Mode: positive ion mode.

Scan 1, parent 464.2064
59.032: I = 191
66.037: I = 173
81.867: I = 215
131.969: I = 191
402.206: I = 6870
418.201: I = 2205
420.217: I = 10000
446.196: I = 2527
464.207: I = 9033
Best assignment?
Best ion formula, uncertain: C27H30NO6+. Retention 9.1 min.
Annotated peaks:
- m/z 402.206 C26H28NO3+ (CH2O3 lost)
- m/z 418.201 C26H28NO4+ (CH2O2 lost)
- m/z 420.217 C26H30NO4+ (CO2 lost)
- m/z 446.196 C27H28NO5+ (H2O lost)
- m/z 464.207 C27H30NO6+ (precursor)

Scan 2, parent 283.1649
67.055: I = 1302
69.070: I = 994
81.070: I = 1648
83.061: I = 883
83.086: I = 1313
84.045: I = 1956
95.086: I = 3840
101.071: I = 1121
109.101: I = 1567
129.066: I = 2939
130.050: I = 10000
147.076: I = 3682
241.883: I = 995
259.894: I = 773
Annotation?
The ion is C14H23N2O4+. Class: Carboxylic acids and derivatives. Retention 9.0 min.
Annotated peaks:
- m/z 67.055 C5H7+
- m/z 69.070 C5H9+
- m/z 81.070 C6H9+
- m/z 83.061 C4H7N2+
- m/z 83.086 C6H11+
- m/z 84.045 C4H6NO+
- m/z 95.086 C7H11+
- m/z 101.071 C4H9N2O+
- m/z 109.101 C8H13+
- m/z 129.066 C5H9N2O2+
- m/z 130.050 C5H8NO3+
- m/z 147.076 C5H11N2O3+

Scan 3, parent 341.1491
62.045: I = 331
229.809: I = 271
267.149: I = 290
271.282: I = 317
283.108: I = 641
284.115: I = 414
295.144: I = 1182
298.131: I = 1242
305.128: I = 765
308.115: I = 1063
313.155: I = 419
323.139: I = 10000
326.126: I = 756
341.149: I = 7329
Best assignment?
Likely formula C19H20N2O4 ([M+H]+, ion C19H21N2O4+). Retention 8.9 min.
Annotated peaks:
- m/z 283.108 C16H15N2O3+ (C3H6O lost)
- m/z 295.144 C18H19N2O2+ (CH2O2 lost)
- m/z 298.131 C17H18N2O3+•
- m/z 308.115 C18H16N2O3+•
- m/z 313.155 C18H21N2O3+ (CO lost)
- m/z 323.139 C19H19N2O3+ (H2O lost)
- m/z 341.149 C19H21N2O4+ (precursor)
Candidates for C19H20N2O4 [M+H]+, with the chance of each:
- Nonocarboline C, CC(C)(O)CCCC(=O)c1nc(C(=O)O)cc2c1[nH]c1ccccc12 0.07
- Nonocarboline D, CC(O)CCCCC(=O)c1nc(C(=O)O)cc2c1[nH]c1ccccc12 0.07
- none of these 0.86

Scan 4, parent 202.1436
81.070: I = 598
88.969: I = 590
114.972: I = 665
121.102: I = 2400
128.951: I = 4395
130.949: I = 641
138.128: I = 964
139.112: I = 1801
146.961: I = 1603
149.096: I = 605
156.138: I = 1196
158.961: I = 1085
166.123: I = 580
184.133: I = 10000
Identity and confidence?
Likely formula C10H19NO3 ([M+H]+, ion C10H20NO3+). Retention 9.0 min.
Annotated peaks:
- m/z 81.070 C6H9+
- m/z 121.102 C9H13+ (CH7NO3 lost)
- m/z 138.128 C9H16N+ (CH2O2 + H2O lost)
- m/z 139.112 C9H15O+ (CH5NO2 lost)
- m/z 149.096 C10H13O+ (2 H2O + NH3 lost)
- m/z 156.138 C9H18NO+ (CH2O2 lost)
- m/z 166.123 C10H16NO+ (2 H2O lost)
- m/z 184.133 C10H18NO2+ (H2O lost)
Candidates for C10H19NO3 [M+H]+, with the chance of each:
- 10-amino-10-oxodecanoic acid, NC(=O)CCCCCCCCC(=O)O 0.46
- none of these 0.54

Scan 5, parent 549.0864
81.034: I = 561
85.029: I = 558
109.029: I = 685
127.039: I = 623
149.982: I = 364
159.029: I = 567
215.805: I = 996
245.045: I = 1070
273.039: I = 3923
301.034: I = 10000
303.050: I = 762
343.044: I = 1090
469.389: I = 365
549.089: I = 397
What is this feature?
The ion is C24H21O15+. Retention 8.9 min.
Annotated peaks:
- m/z 81.034 C5H5O+
- m/z 85.029 C4H5O2+
- m/z 109.029 C6H5O2+
- m/z 127.039 C6H7O3+
- m/z 159.029 C6H7O5+
- m/z 245.045 C13H9O5+
- m/z 273.039 C14H9O6+
- m/z 301.034 C15H9O7+
- m/z 303.050 C15H11O7+
- m/z 343.044 C17H11O8+
- m/z 549.089 C24H21O15+ (precursor)

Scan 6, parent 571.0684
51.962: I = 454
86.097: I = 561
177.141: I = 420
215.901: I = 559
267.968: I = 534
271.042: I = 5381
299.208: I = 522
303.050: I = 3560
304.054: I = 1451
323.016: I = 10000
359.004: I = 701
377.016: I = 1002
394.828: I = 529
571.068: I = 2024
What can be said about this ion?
Likely formula C24H20O15 ([M+Na]+, ion C24H20NaO15+). Retention 8.9 min.
Annotated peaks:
- m/z 271.042 C9H12NaO8+
- m/z 303.050 C15H11O7+
- m/z 323.016 C15H8NaO7+
- m/z 571.068 C24H20NaO15+ (precursor)

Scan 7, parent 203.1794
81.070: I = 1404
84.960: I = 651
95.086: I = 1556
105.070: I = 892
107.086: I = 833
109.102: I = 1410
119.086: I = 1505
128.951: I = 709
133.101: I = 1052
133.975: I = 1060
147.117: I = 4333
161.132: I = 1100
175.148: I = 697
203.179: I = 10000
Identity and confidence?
The ion is C15H23+. Retention 9.2 min.
Annotated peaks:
- m/z 81.070 C6H9+
- m/z 95.086 C7H11+
- m/z 105.070 C8H9+ (C7H14 lost)
- m/z 107.086 C8H11+ (C7H12 lost)
- m/z 109.102 C8H13+ (C7H10 lost)
- m/z 119.086 C9H11+ (C6H12 lost)
- m/z 133.101 C10H13+ (C5H10 lost)
- m/z 147.117 C11H15+ (C4H8 lost)
- m/z 161.132 C12H17+ (C3H6 lost)
- m/z 175.148 C13H19+ (C2H4 lost)
- m/z 203.179 C15H23+ (precursor)

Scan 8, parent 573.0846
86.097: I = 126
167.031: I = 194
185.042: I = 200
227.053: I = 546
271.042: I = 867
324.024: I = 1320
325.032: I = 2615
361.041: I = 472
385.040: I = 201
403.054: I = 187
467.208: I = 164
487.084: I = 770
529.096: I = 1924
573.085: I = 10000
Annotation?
C24H22O15, [M+Na]+: Quercetin 3-O-malonylglucoside or an isomer (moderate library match). OC1C(COC(=O)CC(=O)O)OC(Oc2c(-c3ccc(O)c(O)c3)oc3cc(O)cc(O)c3c2=O)C(O)C1O. (Flavonoids). Retention 8.9 min.
Annotated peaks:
- m/z 167.031 C6H8NaO4+
- m/z 185.042 C6H10NaO5+
- m/z 227.053 C8H12NaO6+
- m/z 324.024 C15H9NaO7+•
- m/z 325.032 C15H10NaO7+
- m/z 361.041 C13H13O12+
- m/z 385.040 C15H13O12+
- m/z 529.096 C23H22NaO13+ (CO2 lost)
- m/z 573.085 C24H22NaO15+ (precursor)

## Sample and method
Organism or sample type: Spodoptera frugiperda fed on Gossypium (cotton)
MS platform: Q Exactive
Preparation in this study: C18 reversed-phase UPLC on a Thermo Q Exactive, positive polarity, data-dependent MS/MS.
Sample: method: C18 reversed phase UPLC, positive mode, Q Exactive; material: larval midgut content
Dataset: Massive Cotton pos gutcontent faeces
MassIVE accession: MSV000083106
